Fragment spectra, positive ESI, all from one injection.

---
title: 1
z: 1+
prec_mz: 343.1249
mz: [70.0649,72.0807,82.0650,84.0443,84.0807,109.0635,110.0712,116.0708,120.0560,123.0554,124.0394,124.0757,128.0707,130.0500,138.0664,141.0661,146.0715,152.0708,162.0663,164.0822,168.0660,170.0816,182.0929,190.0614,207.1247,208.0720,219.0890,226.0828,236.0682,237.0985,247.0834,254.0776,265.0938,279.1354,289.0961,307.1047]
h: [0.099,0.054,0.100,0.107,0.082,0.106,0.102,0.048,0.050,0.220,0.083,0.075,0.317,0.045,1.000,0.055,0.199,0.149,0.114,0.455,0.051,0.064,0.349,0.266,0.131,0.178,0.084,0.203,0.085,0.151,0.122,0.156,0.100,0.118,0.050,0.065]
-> Likely formula C13H18N4O7 ([M+H]+, ion C13H19N4O7+). Estimated probability 0.94. Elutes at 1.8 min.
Peak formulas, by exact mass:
70.0649 C4H8N+
72.0807 C4H10N+
82.0650 C5H8N+
84.0443 C4H6NO+
84.0807 C5H10N+
109.0635 C5H7N3+•
110.0712 C5H8N3+
116.0708 C5H10NO2+
120.0560 C6H6N3+
123.0554 C6H7N2O+
124.0394 C6H6NO2+
124.0757 C7H10NO+
128.0707 C6H10NO2+
130.0500 C5H8NO3+
138.0664 C6H8N3O+
141.0661 C6H9N2O2+
146.0715 C8H8N3+ loss of C5H11NO7
152.0708 C8H10NO2+ loss of C5H9N3O5
162.0663 C8H8N3O+ loss of C5H11NO6
164.0822 C8H10N3O+ loss of C5H9NO6
168.0660 C8H10NO3+ loss of C5H9N3O4
170.0816 C8H12NO3+ loss of C5H7N3O4
182.0929 C8H12N3O2+ loss of C5H7NO5
190.0614 C9H8N3O2+ loss of C4H11NO5
207.1247 C10H15N4O+ loss of C3H4O6
208.0720 C9H10N3O3+ loss of C4H9NO4
226.0828 C9H12N3O4+ loss of C4H7NO3
237.0985 C10H13N4O3+ loss of C3H6O4
247.0834 C11H11N4O3+ loss of C2H8O4
254.0776 C10H12N3O5+ loss of C3H7NO2
265.0938 C11H13N4O4+ loss of C2H6O3

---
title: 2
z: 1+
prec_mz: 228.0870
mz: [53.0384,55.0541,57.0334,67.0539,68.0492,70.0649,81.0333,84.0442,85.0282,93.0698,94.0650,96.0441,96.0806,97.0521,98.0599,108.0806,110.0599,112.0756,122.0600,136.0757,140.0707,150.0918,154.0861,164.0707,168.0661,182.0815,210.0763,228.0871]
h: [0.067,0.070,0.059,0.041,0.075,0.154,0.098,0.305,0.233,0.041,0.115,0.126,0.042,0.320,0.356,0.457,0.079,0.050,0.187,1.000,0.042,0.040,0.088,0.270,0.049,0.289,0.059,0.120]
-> Ion formula C10H14NO5+; adduct and structure open. Estimated probability 1.00. Elutes at 1.8 min.
Peak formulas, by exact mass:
53.0384 C4H5+ loss of C6H9NO5
55.0541 C4H7+ loss of C6H7NO5
57.0334 C3H5O+ loss of C7H9NO4
67.0539 C5H7+ loss of C5H7NO5
68.0492 C4H6N+ loss of C6H8O5
70.0649 C4H8N+ loss of C6H6O5
81.0333 C5H5O+ loss of C5H9NO4
84.0442 C4H6NO+ loss of C6H8O4
85.0282 C4H5O2+ loss of C6H9NO3
93.0698 C7H9+ loss of C3H5NO5
94.0650 C6H8N+ loss of C4H6O5
96.0441 C5H6NO+ loss of C5H8O4
96.0806 C6H10N+ loss of C4H4O5
98.0599 C5H8NO+ loss of C5H6O4
108.0806 C7H10N+ loss of C3H4O5
110.0599 C6H8NO+ loss of C4H6O4
112.0756 C6H10NO+ loss of C4H4O4
122.0600 C7H8NO+ loss of C3H6O4
136.0757 C8H10NO+ loss of C2H4O4
140.0707 C7H10NO2+ loss of C3H4O3
150.0918 C9H12NO+ loss of CH2O4
154.0861 C8H12NO2+ loss of C2H2O3
164.0707 C9H10NO2+ loss of CH2O2 + H2O
168.0661 C8H10NO3+ loss of C2H4O2
182.0815 C9H12NO3+ loss of CH2O2
210.0763 C10H12NO4+ loss of H2O
228.0871 C10H14NO5+ (precursor)

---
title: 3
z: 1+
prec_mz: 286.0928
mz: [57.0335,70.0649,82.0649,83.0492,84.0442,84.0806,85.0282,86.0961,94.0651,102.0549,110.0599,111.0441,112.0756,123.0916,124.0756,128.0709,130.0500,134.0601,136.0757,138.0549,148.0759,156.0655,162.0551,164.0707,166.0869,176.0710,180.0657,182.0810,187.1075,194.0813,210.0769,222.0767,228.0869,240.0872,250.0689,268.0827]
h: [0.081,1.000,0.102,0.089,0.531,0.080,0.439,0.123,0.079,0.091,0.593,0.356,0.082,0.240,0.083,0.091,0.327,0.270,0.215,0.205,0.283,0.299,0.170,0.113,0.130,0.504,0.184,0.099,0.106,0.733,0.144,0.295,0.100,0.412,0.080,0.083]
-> Ion formula C12H16NO7+; adduct and structure open. Class: Carboxylic acids and derivatives. Estimated probability 1.00. Elutes at 1.8 min.
Peak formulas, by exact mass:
57.0335 C3H5O+
70.0649 C4H8N+
82.0649 C5H8N+
83.0492 C5H7O+
84.0442 C4H6NO+
84.0806 C5H10N+
85.0282 C4H5O2+
86.0961 C5H12N+ loss of C7H4O7
94.0651 C6H8N+ loss of C6H8O7
102.0549 C4H8NO2+ loss of C8H8O5
110.0599 C6H8NO+ loss of C6H8O6
111.0441 C6H7O2+ loss of C6H9NO5
112.0756 C6H10NO+ loss of C6H6O6
124.0756 C7H10NO+ loss of C5H6O6
128.0709 C6H10NO2+ loss of C6H6O5
130.0500 C5H8NO3+ loss of C7H8O4
134.0601 C8H8NO+ loss of C4H8O6
136.0757 C8H10NO+ loss of C4H6O6
138.0549 C7H8NO2+ loss of C5H8O5
148.0759 C9H10NO+ loss of C3H6O6
156.0655 C7H10NO3+ loss of C5H6O4
162.0551 C9H8NO2+ loss of C3H8O5
164.0707 C9H10NO2+ loss of C3H6O5
166.0869 C9H12NO2+ loss of C3H4O5
176.0710 C10H10NO2+ loss of C2H6O5
180.0657 C9H10NO3+ loss of C3H6O4
182.0810 C9H12NO3+ loss of C3H4O4
194.0813 C10H12NO3+ loss of C2H4O4
210.0769 C10H12NO4+ loss of C2H4O3
222.0767 C11H12NO4+ loss of CH2O2 + H2O
228.0869 C10H14NO5+ loss of C2H2O2
240.0872 C11H14NO5+ loss of CH2O2

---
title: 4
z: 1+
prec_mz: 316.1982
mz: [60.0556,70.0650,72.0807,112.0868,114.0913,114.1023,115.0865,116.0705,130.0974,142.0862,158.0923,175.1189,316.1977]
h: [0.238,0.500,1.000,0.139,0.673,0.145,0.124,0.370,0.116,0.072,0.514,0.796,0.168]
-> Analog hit: Arg-C5:0 | CCCCC(=O)NC(CCCNC(=N)N)C(=O)O | [M+H]+ | delta +57.0215 | +C2H3NO. So [M+H]+ of C13H25N5O4. The scaffold is a hypothesis. Elutes at 1.7 min.
Peak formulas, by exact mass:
70.0650 C4H8N+
72.0807 C4H10N+
112.0868 C5H10N3+
114.0913 C6H12NO+
114.1023 C5H12N3+
115.0865 C5H11N2O+
116.0705 C5H10NO2+
130.0974 C5H12N3O+ loss of C8H14N2O3
142.0862 C7H12NO2+ loss of C6H14N4O2
158.0923 C6H12N3O2+ loss of C7H14N2O2
175.1189 C6H15N4O2+ loss of C7H11NO2
316.1977 C13H26N5O4+ (precursor)

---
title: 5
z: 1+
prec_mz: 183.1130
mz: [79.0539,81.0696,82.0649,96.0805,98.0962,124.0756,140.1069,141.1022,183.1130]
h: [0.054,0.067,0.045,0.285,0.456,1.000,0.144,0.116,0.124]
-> Ion formula C9H15N2O2+; adduct and structure open. Estimated probability 0.99. Elutes at 1.7 min.
Peak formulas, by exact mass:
79.0539 C6H7+ loss of C3H8N2O2
81.0696 C6H9+ loss of C3H6N2O2
82.0649 C5H8N+ loss of C4H7NO2
96.0805 C6H10N+ loss of C3H5NO2
98.0962 C6H12N+ loss of C3H3NO2
124.0756 C7H10NO+ loss of C2H5NO
140.1069 C8H14NO+ loss of HNCO
141.1022 C7H13N2O+ loss of C2H2O
183.1130 C9H15N2O2+ (precursor)

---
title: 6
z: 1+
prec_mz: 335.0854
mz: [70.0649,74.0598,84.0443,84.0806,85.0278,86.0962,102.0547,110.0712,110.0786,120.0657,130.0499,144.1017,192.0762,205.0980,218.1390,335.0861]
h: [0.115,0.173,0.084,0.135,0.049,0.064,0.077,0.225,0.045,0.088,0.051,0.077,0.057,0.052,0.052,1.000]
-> Ion formula C13H16N2NaO7+; adduct and structure open. Class: Carboxylic acids and derivatives. Another ion of the same compound would help confirm this. Estimated probability 0.97. Elutes at 1.8 min.
Peak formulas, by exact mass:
70.0649 C4H8N+
74.0598 C3H8NO+
84.0443 C4H6NO+
84.0806 C5H10N+
85.0278 C4H5O2+
86.0962 C5H12N+
102.0547 C4H8NO2+
120.0657 C4H10NO3+
130.0499 C5H8NO3+
144.1017 C7H14NO2+ loss of C6H2NNaO5
205.0980 C11H13N2O2+ loss of C2H3NaO5
335.0861 C13H16N2NaO7+ (precursor)

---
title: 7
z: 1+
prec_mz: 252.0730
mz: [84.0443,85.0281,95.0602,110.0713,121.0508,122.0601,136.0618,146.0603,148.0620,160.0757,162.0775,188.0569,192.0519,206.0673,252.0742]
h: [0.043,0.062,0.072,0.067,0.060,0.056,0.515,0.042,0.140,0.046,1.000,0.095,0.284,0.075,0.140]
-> Ion formula C9H10N5O4+; adduct and structure open. Class: Carboxylic acids and derivatives. Estimated probability 1.00. Elutes at 1.8 min.
Peak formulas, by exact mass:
84.0443 C4H6NO+ loss of C5H4N4O3
85.0281 C4H5O2+ loss of C5H5N5O2
95.0602 C5H7N2+ loss of C4H3N3O4
110.0713 C5H8N3+ loss of C4H2N2O4
121.0508 C5H5N4+ loss of C4H5NO4
122.0601 C7H8NO+ loss of C2H2N4O3
136.0618 C5H6N5+ loss of C4H4O4
148.0620 C6H6N5+ loss of C3H4O4
162.0775 C7H8N5+ loss of C2H2O4
188.0569 C8H6N5O+ loss of CH2O2 + H2O
192.0519 C7H6N5O2+ loss of C2H4O2
206.0673 C8H8N5O2+ loss of CH2O2
252.0742 C9H10N5O4+ (precursor)

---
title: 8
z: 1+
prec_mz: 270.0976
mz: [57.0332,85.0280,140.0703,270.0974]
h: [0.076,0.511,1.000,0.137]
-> Likely formula C12H15NO6 ([M+H]+, ion C12H16NO6+). Class: Carboxylic acids and derivatives. Estimated probability 0.97. Elutes at 1.7 min.
Peak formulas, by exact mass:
57.0332 C3H5O+
85.0280 C4H5O2+ loss of C8H11NO4
140.0703 C7H10NO2+ loss of C5H6O4
270.0974 C12H16NO6+ (precursor)

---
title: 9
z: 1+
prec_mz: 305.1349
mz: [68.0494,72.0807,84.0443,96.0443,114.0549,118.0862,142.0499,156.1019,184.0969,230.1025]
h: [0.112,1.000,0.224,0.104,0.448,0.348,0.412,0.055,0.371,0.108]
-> Likely formula C12H20N2O7 ([M+H]+, ion C12H21N2O7+). Class: Carboxylic acids and derivatives. Estimated probability 1.00. Elutes at 1.7 min.
Peak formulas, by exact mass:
68.0494 C4H6N+
72.0807 C4H10N+
84.0443 C4H6NO+
96.0443 C5H6NO+
114.0549 C5H8NO2+ loss of C7H13NO5
118.0862 C5H12NO2+ loss of C7H9NO5
142.0499 C6H8NO3+ loss of C6H13NO4
156.1019 C8H14NO2+ loss of C4H7NO5
184.0969 C9H14NO3+ loss of C3H7NO4
230.1025 C10H16NO5+ loss of C2H5NO2
Ranked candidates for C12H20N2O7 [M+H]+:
CC(C)C(NC(=O)CCC(NCC(=O)O)C(=O)O)C(=O)O (in silico) (9%)
CC(C)C(NC(=O)CNC(CCC(=O)O)C(=O)O)C(=O)O (4%)
none of these (87%)

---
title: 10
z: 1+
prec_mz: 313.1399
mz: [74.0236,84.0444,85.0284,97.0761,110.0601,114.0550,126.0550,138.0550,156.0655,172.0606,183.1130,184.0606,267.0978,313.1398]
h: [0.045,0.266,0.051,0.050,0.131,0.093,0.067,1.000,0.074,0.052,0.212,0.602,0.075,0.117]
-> Ion formula C14H21N2O6+; adduct and structure open. Estimated probability 0.98. Elutes at 1.8 min.
Peak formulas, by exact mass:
74.0236 C2H4NO2+
84.0444 C4H6NO+
85.0284 C4H5O2+
97.0761 C5H9N2+
110.0601 C6H8NO+
114.0550 C5H8NO2+ loss of C9H13NO4
126.0550 C6H8NO2+ loss of C8H13NO4
138.0550 C7H8NO2+ loss of C7H13NO4
156.0655 C7H10NO3+ loss of C7H11NO3
172.0606 C7H10NO4+ loss of C7H11NO2
183.1130 C9H15N2O2+ loss of C5H6O4
184.0606 C8H10NO4+ loss of C6H11NO2
267.0978 C12H15N2O5+ loss of C2H6O
313.1398 C14H21N2O6+ (precursor)

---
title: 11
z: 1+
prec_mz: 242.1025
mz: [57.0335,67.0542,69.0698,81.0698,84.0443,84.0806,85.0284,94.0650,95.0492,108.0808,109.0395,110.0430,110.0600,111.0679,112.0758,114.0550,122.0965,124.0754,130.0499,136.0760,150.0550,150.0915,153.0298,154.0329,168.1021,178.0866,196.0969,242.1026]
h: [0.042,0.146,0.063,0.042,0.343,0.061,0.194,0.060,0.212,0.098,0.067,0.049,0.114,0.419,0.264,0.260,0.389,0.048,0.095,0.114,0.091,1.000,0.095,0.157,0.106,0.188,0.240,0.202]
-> Ion formula C11H16NO5+; adduct and structure open. Class: Carboxylic acids and derivatives. Estimated probability 0.99. Elutes at 1.7 min.
Peak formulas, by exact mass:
57.0335 C3H5O+ loss of C8H11NO4
67.0542 C5H7+ loss of C6H9NO5
69.0698 C5H9+ loss of C6H7NO5
81.0698 C6H9+ loss of C5H7NO5
84.0443 C4H6NO+ loss of C7H10O4
84.0806 C5H10N+ loss of C6H6O5
85.0284 C4H5O2+ loss of C7H11NO3
94.0650 C6H8N+ loss of C5H8O5
95.0492 C6H7O+ loss of C5H9NO4
108.0808 C7H10N+ loss of C4H6O5
110.0600 C6H8NO+ loss of C5H8O4
112.0758 C6H10NO+ loss of C5H6O4
114.0550 C5H8NO2+ loss of C6H8O3
122.0965 C8H12N+ loss of C3H4O5
124.0754 C7H10NO+ loss of C4H6O4
130.0499 C5H8NO3+ loss of C6H8O2
136.0760 C8H10NO+ loss of C3H6O4
150.0550 C8H8NO2+ loss of C3H8O3
150.0915 C9H12NO+ loss of C2H4O4
168.1021 C9H14NO2+ loss of C2H2O3
178.0866 C10H12NO2+ loss of CH2O2 + H2O
196.0969 C10H14NO3+ loss of CH2O2
242.1026 C11H16NO5+ (precursor)

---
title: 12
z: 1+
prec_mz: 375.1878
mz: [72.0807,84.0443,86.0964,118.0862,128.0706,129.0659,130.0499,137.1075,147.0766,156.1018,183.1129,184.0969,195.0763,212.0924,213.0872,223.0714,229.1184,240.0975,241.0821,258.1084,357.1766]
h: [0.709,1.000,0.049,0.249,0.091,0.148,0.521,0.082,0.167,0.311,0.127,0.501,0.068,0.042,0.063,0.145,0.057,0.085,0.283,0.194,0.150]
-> Likely formula C15H26N4O7 ([M+H]+, ion C15H27N4O7+). Class: Carboxylic acids and derivatives. Estimated probability 0.99. Elutes at 1.7 min.
Peak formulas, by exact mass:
72.0807 C4H10N+
84.0443 C4H6NO+
86.0964 C5H12N+
118.0862 C5H12NO2+
128.0706 C6H10NO2+
129.0659 C5H9N2O2+
130.0499 C5H8NO3+
137.1075 C8H13N2+
147.0766 C5H11N2O3+
156.1018 C8H14NO2+
183.1129 C9H15N2O2+ loss of C6H12N2O5
184.0969 C9H14NO3+ loss of C6H13N3O4
195.0763 C9H11N2O3+ loss of C6H16N2O4
212.0924 C10H14NO4+ loss of C5H13N3O3
213.0872 C9H13N2O4+ loss of C6H14N2O3
229.1184 C10H17N2O4+ loss of C5H10N2O3
240.0975 C10H14N3O4+ loss of C5H13NO3
241.0821 C10H13N2O5+ loss of C5H14N2O2
258.1084 C10H16N3O5+ loss of C5H11NO2
357.1766 C15H25N4O6+ loss of H2O
Ranked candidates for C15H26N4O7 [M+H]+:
CC(C)C(NC(=O)CCC(N)C(=O)NC(CCC(N)=O)C(=O)O)C(=O)O (in silico) (15%)
none of these (85%)

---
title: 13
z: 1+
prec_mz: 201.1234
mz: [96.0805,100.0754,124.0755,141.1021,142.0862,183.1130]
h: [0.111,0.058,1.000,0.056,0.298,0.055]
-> Ion formula C9H17N2O3+; adduct and structure open. May be an in-source fragment. Estimated probability 0.99. Elutes at 1.7 min.
Peak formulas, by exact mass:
96.0805 C6H10N+ loss of C3H7NO3
100.0754 C5H10NO+ loss of C4H7NO2
124.0755 C7H10NO+ loss of C2H7NO2
141.1021 C7H13N2O+ loss of C2H4O2
142.0862 C7H12NO2+ loss of C2H5NO
183.1130 C9H15N2O2+ loss of H2O

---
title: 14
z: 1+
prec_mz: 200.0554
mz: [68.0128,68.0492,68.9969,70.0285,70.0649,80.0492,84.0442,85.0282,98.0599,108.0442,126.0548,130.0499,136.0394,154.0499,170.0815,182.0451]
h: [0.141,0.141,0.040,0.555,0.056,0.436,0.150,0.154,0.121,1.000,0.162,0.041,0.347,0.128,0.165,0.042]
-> Likely formula C8H9NO5 ([M+H]+, ion C8H10NO5+). Estimated probability 0.95. Elutes at 1.8 min.
Peak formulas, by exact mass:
68.0128 C3H2NO+ loss of C5H8O4
68.0492 C4H6N+ loss of C4H4O5
68.9969 C3HO2+ loss of C5H9NO3
70.0285 C3H4NO+ loss of C5H6O4
70.0649 C4H8N+ loss of C4H2O5
80.0492 C5H6N+ loss of C3H4O5
84.0442 C4H6NO+ loss of C4H4O4
85.0282 C4H5O2+ loss of C4H5NO3
98.0599 C5H8NO+ loss of C3H2O4
108.0442 C6H6NO+ loss of C2H4O4
126.0548 C6H8NO2+ loss of C2H2O3
130.0499 C5H8NO3+ loss of C3H2O2
136.0394 C7H6NO2+ loss of CH2O2 + H2O
154.0499 C7H8NO3+ loss of CH2O2
182.0451 C8H8NO4+ loss of H2O
Ranked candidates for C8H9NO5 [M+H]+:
Clavulanic acid, O=C(O)C1C(=CCO)OC2CC(=O)N21 (36%)
2-[6-(carboxymethyl)-2H-1,4-oxazin-3-yl]acetic acid, O=C(O)CC1=CN=C(CC(=O)O)CO1 (14%)
2-(prop-2-ynoylamino)pentanedioic acid, C#CC(=O)NC(CCC(=O)O)C(=O)O (9%)
O=CC=C1NC(CCC(=O)O)C(=O)O1 (7%)
none of these (34%)

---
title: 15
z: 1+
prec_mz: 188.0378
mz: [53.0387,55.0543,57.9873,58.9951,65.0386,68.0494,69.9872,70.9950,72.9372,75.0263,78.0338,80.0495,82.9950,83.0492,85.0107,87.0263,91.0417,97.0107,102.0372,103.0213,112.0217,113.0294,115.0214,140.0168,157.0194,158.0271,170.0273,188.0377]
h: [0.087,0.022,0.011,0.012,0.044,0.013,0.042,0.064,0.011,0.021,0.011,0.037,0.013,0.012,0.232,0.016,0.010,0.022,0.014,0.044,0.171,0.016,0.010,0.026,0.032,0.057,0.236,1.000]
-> Likely formula C7H9NO3S ([M+H]+, ion C7H10NO3S+). Class: Azoles. Estimated probability 0.99. Elutes at 1.8 min.
Peak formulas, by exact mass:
53.0387 C4H5+ loss of C3H5NO3S
55.0543 C4H7+ loss of C3H3NO3S
58.9951 C2H3S+ loss of C5H7NO3
65.0386 C5H5+ loss of C2H5NO3S
68.0494 C4H6N+ loss of C3H4O3S
70.9950 C3H3S+ loss of C4H7NO3
75.0263 C3H7S+ loss of C4H3NO3
78.0338 C5H4N+ loss of C2H6O3S
80.0495 C5H6N+ loss of C2H4O3S
82.9950 C4H3S+ loss of C3H7NO3
83.0492 C5H7O+ loss of C2H3NO2S
85.0107 C4H5S+ loss of C3H5NO3
87.0263 C4H7S+ loss of C3H3NO3
97.0107 C5H5S+ loss of C2H5NO3
102.0372 C4H8NS+ loss of C3H2O3
103.0213 C4H7OS+ loss of C3H3NO2
112.0217 C5H6NS+ loss of C2H4O3
115.0214 C5H7OS+ loss of C2H3NO2
140.0168 C6H6NOS+ loss of CH4O2
157.0194 C6H7NO2S+•
158.0271 C6H8NO2S+ loss of CH2O
170.0273 C7H8NO2S+ loss of H2O
188.0377 C7H10NO3S+ (precursor)
Ranked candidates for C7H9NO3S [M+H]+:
5-(2-hydroxyethyl)-4-methyl-1,3-thiazole-2-carboxylic acid, Cc1nc(C(=O)O)sc1CCO (20%)
none of these (80%)

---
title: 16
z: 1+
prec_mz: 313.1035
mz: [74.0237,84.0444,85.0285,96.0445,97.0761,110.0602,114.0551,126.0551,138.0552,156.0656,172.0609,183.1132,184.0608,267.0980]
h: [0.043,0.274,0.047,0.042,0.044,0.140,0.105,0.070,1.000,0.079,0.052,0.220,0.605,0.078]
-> Ion formula C13H17N2O7+; adduct and structure open. Class: Carboxylic acids and derivatives. Estimated probability 0.99. Elutes at 1.8 min.
Peak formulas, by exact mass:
74.0237 C2H4NO2+
84.0444 C4H6NO+
85.0285 C4H5O2+
96.0445 C5H6NO+
97.0761 C5H9N2+
110.0602 C6H8NO+
114.0551 C5H8NO2+ loss of C8H9NO5
126.0551 C6H8NO2+ loss of C7H9NO5
138.0552 C7H8NO2+ loss of C6H9NO5
156.0656 C7H10NO3+ loss of C6H7NO4
172.0609 C7H10NO4+ loss of C6H7NO3
183.1132 C9H15N2O2+ loss of C4H2O5
184.0608 C8H10NO4+ loss of C5H7NO3
267.0980 C12H15N2O5+ loss of CH2O2

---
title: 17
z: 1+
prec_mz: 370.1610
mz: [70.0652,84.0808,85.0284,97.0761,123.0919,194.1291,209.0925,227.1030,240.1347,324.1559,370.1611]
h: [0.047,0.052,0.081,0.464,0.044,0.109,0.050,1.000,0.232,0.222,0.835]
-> Best ion formula, uncertain: C16H24N3O7+. Class: Carboxylic acids and derivatives. Estimated probability 0.81. Elutes at 1.8 min.
Peak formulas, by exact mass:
70.0652 C4H8N+
84.0808 C5H10N+
85.0284 C4H5O2+
97.0761 C5H9N2+
123.0919 C7H11N2+
194.1291 C10H16N3O+ loss of C6H8O6
209.0925 C10H13N2O3+ loss of C6H11NO4
227.1030 C10H15N2O4+ loss of C6H9NO3
240.1347 C11H18N3O3+ loss of C5H6O4
324.1559 C15H22N3O5+ loss of CH2O2
370.1611 C16H24N3O7+ (precursor)

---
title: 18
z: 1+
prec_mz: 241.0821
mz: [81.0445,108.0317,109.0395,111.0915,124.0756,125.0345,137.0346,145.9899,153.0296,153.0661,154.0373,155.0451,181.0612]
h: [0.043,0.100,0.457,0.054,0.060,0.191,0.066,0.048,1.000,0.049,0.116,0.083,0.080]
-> Ion formula C10H13N2O5+; adduct and structure open. Estimated probability 0.99. Elutes at 1.7 min.
Peak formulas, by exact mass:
81.0445 C4H5N2+ loss of C6H8O5
108.0317 C5H4N2O+•
109.0395 C5H5N2O+ loss of C5H8O4
111.0915 C6H11N2+ loss of C4H2O5
124.0756 C7H10NO+ loss of C3H3NO4
125.0345 C5H5N2O2+ loss of C5H8O3
137.0346 C6H5N2O2+ loss of C4H8O3
153.0296 C6H5N2O3+ loss of C4H8O2
153.0661 C7H9N2O2+ loss of C3H4O3
154.0373 C6H6N2O3+•
155.0451 C6H7N2O3+ loss of C4H6O2
181.0612 C8H9N2O3+ loss of C2H4O2

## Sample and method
Source: Amycolatopsis japonicum
Instrument: Orbitrap ID-X
Preparation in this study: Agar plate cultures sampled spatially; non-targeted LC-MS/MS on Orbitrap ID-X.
Setting: agar plate
Genotype: EDDS gene deletion mutant
Project: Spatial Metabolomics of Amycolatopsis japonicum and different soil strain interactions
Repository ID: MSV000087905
